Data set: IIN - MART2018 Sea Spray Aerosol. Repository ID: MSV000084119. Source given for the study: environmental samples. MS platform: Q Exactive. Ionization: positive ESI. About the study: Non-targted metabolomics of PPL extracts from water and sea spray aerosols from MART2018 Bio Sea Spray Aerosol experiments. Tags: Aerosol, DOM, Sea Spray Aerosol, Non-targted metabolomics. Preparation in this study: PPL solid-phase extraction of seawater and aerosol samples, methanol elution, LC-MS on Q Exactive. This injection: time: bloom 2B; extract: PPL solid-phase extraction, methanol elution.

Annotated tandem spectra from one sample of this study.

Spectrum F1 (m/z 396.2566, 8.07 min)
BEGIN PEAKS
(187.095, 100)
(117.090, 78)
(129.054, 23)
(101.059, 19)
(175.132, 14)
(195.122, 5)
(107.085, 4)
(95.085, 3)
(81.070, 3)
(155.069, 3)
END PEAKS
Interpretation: C18H38NO8+; most likely C18H34O8 as [M+NH4]+. No structure assigned. Estimated probability 0.94.
Fragment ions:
- 101.059 = C5H9O2+
- 117.090 = C6H13O2+
- 129.054 = C6H9O3+
- 175.132 = C9H19O3+
- 187.095 = C9H15O4+
- 195.122 = C8H19O5+

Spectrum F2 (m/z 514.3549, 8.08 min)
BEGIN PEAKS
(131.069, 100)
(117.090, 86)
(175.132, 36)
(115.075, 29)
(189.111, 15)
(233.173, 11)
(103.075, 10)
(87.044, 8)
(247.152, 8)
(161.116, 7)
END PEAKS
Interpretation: C24H52NO10+; most likely C24H48O10 as [M+NH4]+. No structure assigned. Estimated probability 0.98.
Candidates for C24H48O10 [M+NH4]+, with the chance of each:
- 0.12 CC(O)COC(C)COC(C)COC(C)COC(C)COC(C)COC(C)COC(C)C(=O)O (in silico)
- 0.07 CC(O)COC(C)COC(C)COC(C)C(=O)OC(C)COC(C)COC(C)COC(C)CO
- 0.05 CC(O)COC(C)COC(C)COC(C)COC(C)COC(C)COC(C)COCCC(=O)O
- 0.76 other
Fragment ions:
- 87.044 = C4H7O2+
- 103.075 = C5H11O2+
- 115.075 = C6H11O2+
- 117.090 = C6H13O2+
- 131.069 = C6H11O3+
- 161.116 = C8H17O3+
- 175.132 = C9H19O3+
- 189.111 = C9H17O4+
- 233.173 = C12H25O4+
- 247.152 = C12H23O5+

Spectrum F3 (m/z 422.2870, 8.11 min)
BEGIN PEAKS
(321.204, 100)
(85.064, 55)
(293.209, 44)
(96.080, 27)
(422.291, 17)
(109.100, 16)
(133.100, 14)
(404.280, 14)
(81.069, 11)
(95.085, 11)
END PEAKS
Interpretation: The ion is C24H40NO5+. Estimated probability 0.96.
Fragment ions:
- 81.069 = C6H9+
- 85.064 = C5H9O+
- 95.085 = C7H11+
- 96.080 = C6H10N+
- 109.100 = C8H13+
- 133.100 = C10H13+
- 293.209 = C18H29O3+
- 321.204 = C19H29O4+
- 422.291 = C24H40NO5+ (precursor)

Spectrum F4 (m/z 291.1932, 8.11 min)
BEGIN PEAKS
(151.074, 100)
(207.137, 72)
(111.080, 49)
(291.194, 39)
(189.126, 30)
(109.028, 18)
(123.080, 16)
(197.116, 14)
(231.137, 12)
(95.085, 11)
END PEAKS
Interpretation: The ion is C18H27O3+. Estimated probability 0.99.
Fragment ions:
- 95.085 = C7H11+
- 109.028 = C6H5O2+
- 111.080 = C7H11O+
- 123.080 = C8H11O+
- 151.074 = C9H11O2+
- 189.126 = C13H17O+
- 197.116 = C11H17O3+ loss of C7H10
- 207.137 = C13H19O2+ loss of C5H8O
- 231.137 = C15H19O2+ loss of C3H8O
- 291.194 = C18H27O3+ (precursor)

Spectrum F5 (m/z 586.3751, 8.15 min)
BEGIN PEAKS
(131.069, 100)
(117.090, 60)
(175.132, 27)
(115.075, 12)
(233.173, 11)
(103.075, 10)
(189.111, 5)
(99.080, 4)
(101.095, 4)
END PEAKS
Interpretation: C27H56NO12+; most likely C27H52O12 as [M+NH4]+. No structure assigned. Estimated probability 0.95.
Fragment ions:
- 103.075 = C5H11O2+
- 115.075 = C6H11O2+
- 117.090 = C6H13O2+
- 131.069 = C6H11O3+
- 175.132 = C9H19O3+
- 189.111 = C9H17O4+
- 233.173 = C12H25O4+

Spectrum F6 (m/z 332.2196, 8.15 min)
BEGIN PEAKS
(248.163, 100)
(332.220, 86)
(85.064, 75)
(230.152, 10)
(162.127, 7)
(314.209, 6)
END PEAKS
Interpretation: The ion is C20H30NO3+. Estimated probability 1.00.
Fragment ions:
- 85.064 = C5H9O+
- 162.127 = C11H16N+
- 230.152 = C15H20NO+
- 248.163 = C15H22NO2+ loss of C5H8O
- 314.209 = C20H28NO2+ loss of H2O
- 332.220 = C20H30NO3+ (precursor)

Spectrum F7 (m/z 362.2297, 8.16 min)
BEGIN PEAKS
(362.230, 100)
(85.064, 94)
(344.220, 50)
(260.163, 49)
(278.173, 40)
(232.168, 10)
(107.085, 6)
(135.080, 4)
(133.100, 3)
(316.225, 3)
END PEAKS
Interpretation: C21H32NO4+; most likely C21H31NO4 as [M+H]+. No structure assigned. Estimated probability 0.82.
Fragment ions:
- 85.064 = C5H9O+
- 107.085 = C8H11+
- 232.168 = C15H22NO+
- 260.163 = C16H22NO2+
- 278.173 = C16H24NO3+ loss of C5H8O
- 344.220 = C21H30NO3+ loss of H2O
- 362.230 = C21H32NO4+ (precursor)

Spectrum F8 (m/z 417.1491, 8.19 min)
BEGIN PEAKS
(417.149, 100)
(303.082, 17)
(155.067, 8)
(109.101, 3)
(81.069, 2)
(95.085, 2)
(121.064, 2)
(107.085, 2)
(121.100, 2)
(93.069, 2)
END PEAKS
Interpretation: C20H26NaO8+; most likely C20H26O8 as [M+Na]+. No structure assigned. Estimated probability 0.97.
Candidates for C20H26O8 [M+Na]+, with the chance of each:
- 0.14 6-[2-(5-carboxypentoxycarbonyl)benzoyl]oxyhexanoic acid, O=C(O)CCCCCOC(=O)c1ccccc1C(=O)OCCCCCC(=O)O
- 0.86 other
Fragment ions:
- 81.069 = C6H9+
- 93.069 = C7H9+
- 95.085 = C7H11+
- 107.085 = C8H11+
- 109.101 = C8H13+
- 121.064 = C8H9O+
- 121.100 = C9H13+
- 155.067 = C6H12NaO3+
- 303.082 = C14H16NaO6+
- 417.149 = C20H26NaO8+ (precursor)

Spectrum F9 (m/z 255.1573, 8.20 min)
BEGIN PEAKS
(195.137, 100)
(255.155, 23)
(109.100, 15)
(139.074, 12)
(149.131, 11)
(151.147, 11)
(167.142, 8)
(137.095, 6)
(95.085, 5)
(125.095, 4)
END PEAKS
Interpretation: The ion is C14H23O4+. Estimated probability 0.99.
Fragment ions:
- 95.085 = C7H11+
- 109.100 = C8H13+
- 125.095 = C8H13O+
- 137.095 = C9H13O+
- 139.074 = C8H11O2+
- 149.131 = C11H17+
- 151.147 = C11H19+
- 167.142 = C11H19O+ loss of C3H4O3
- 195.137 = C12H19O2+ loss of C2H4O2
- 255.155 = C14H23O4+ (precursor)

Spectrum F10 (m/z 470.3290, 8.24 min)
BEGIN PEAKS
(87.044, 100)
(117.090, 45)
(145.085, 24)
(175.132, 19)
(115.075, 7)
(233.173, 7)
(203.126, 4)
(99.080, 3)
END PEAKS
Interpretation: C22H48NO9+; most likely C22H44O9 as [M+NH4]+. No structure assigned. Estimated probability 0.95.
Fragment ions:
- 87.044 = C4H7O2+
- 115.075 = C6H11O2+
- 117.090 = C6H13O2+
- 145.085 = C7H13O3+
- 175.132 = C9H19O3+
- 233.173 = C12H25O4+

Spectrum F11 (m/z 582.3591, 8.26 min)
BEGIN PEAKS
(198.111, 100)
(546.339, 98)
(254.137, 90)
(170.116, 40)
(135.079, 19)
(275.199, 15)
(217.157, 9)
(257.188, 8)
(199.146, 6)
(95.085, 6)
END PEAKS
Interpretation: The ion is C31H52NO9+. Estimated probability 0.93.
Fragment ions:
- 95.085 = C7H11+
- 135.079 = C9H11O+
- 170.116 = C9H16NO2+
- 198.111 = C10H16NO3+
- 199.146 = C15H19+
- 217.157 = C15H21O+
- 254.137 = C13H20NO4+
- 257.188 = C18H25O+
- 275.199 = C18H27O2+
- 546.339 = C31H48NO7+ loss of 2 H2O

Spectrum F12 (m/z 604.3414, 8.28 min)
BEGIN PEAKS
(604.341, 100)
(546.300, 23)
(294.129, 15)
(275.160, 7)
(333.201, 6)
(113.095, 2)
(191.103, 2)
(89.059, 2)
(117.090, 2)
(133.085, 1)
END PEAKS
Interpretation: The ion is C31H51NNaO9+. Another ion of the same compound would help confirm this. Estimated probability 0.91.
Fragment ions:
- 113.095 = C7H13O+
- 117.090 = C6H13O2+
- 191.103 = C10H16NaO2+
- 275.160 = C15H24NaO3+
- 294.129 = C13H21NNaO5+
- 333.201 = C18H30NaO4+
- 546.300 = C28H45NNaO8+ loss of C3H6O
- 604.341 = C31H51NNaO9+ (precursor)

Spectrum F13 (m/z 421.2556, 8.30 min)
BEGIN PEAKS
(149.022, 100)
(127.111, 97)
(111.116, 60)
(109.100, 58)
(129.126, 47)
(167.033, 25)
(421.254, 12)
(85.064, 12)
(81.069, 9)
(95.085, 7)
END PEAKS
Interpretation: The ion is C24H37O6+. Estimated probability 0.94.
Fragment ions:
- 81.069 = C6H9+
- 85.064 = C5H9O+
- 95.085 = C7H11+
- 109.100 = C8H13+
- 111.116 = C8H15+
- 127.111 = C8H15O+
- 129.126 = C8H17O+
- 149.022 = C8H5O3+
- 167.033 = C8H7O4+
- 421.254 = C24H37O6+ (precursor)

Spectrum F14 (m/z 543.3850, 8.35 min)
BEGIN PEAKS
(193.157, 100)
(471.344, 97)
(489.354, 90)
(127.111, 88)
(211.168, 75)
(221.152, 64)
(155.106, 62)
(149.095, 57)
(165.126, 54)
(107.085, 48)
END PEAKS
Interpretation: C30H55O8+; most likely C30H54O8 as [M+H]+. No structure assigned. Estimated probability 0.93.
Fragment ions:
- 107.085 = C8H11+
- 127.111 = C8H15O+
- 149.095 = C10H13O+
- 155.106 = C9H15O2+
- 165.126 = C11H17O+
- 193.157 = C13H21O+
- 211.168 = C13H23O2+
- 221.152 = C14H21O2+
- 471.344 = C30H47O4+ loss of H8O4
- 489.354 = C30H49O5+ loss of 3 H2O

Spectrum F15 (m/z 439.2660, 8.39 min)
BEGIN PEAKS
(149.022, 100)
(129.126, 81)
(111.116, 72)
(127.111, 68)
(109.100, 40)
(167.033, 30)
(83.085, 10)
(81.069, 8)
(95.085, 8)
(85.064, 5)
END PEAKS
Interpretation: C24H39O7+; most likely C24H38O7 as [M+H]+. No structure assigned. Estimated probability 0.98.
Fragment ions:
- 81.069 = C6H9+
- 83.085 = C6H11+
- 85.064 = C5H9O+
- 95.085 = C7H11+
- 109.100 = C8H13+
- 111.116 = C8H15+
- 127.111 = C8H15O+
- 129.126 = C8H17O+
- 149.022 = C8H5O3+
- 167.033 = C8H7O4+

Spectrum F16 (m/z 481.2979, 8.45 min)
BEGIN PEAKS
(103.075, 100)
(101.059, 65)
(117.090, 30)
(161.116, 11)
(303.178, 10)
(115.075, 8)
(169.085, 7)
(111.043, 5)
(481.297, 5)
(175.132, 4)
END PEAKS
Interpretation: The ion is C23H45O10+. Another ion of the same compound would help confirm this. Estimated probability 0.92.
Fragment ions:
- 101.059 = C5H9O2+
- 103.075 = C5H11O2+
- 111.043 = C6H7O2+
- 115.075 = C6H11O2+
- 117.090 = C6H13O2+
- 161.116 = C8H17O3+
- 169.085 = C9H13O3+
- 303.178 = C15H27O6+
- 481.297 = C23H45O10+ (precursor)

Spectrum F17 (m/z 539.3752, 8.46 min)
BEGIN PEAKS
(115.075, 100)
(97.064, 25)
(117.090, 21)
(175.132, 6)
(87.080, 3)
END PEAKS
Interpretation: The ion is C27H55O10+. Another ion of the same compound would help confirm this. Estimated probability 0.97.
Fragment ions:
- 97.064 = C6H9O+
- 115.075 = C6H11O2+
- 117.090 = C6H13O2+
- 175.132 = C9H19O3+

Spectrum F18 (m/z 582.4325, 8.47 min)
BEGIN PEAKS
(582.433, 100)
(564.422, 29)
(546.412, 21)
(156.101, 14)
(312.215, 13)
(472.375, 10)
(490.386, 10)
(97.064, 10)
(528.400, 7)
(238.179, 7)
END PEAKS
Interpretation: The ion is C33H60NO7+. Estimated probability 0.94.
Fragment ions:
- 97.064 = C6H9O+
- 156.101 = C8H14NO2+
- 238.179 = C14H24NO2+
- 312.215 = C17H30NO4+
- 472.375 = C30H50NO3+
- 490.386 = C30H52NO4+ loss of C3H8O3
- 528.400 = C33H54NO4+ loss of 3 H2O
- 546.412 = C33H56NO5+ loss of 2 H2O
- 564.422 = C33H58NO6+ loss of H2O
- 582.433 = C33H60NO7+ (precursor)

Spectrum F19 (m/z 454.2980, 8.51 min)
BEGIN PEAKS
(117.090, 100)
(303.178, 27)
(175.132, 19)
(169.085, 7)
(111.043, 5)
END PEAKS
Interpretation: C21H44NO9+; most likely C21H40O9 as [M+NH4]+. No structure assigned. Estimated probability 0.98.
Fragment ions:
- 111.043 = C6H7O2+
- 117.090 = C6H13O2+
- 169.085 = C9H13O3+
- 175.132 = C9H19O3+

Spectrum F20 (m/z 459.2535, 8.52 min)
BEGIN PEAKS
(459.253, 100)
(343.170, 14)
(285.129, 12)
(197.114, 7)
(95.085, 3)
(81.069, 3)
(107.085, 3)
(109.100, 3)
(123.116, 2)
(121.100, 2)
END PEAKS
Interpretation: C21H40NaO9+; most likely C21H40O9 as [M+Na]+. No structure assigned. Another ion of the same compound would help confirm this. Estimated probability 0.90.
Fragment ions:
- 81.069 = C6H9+
- 95.085 = C7H11+
- 107.085 = C8H11+
- 109.100 = C8H13+
- 121.100 = C9H13+
- 123.116 = C9H15+
- 197.114 = C9H18NaO3+
- 285.129 = C12H22NaO6+
- 343.170 = C15H28NaO7+
- 459.253 = C21H40NaO9+ (precursor)
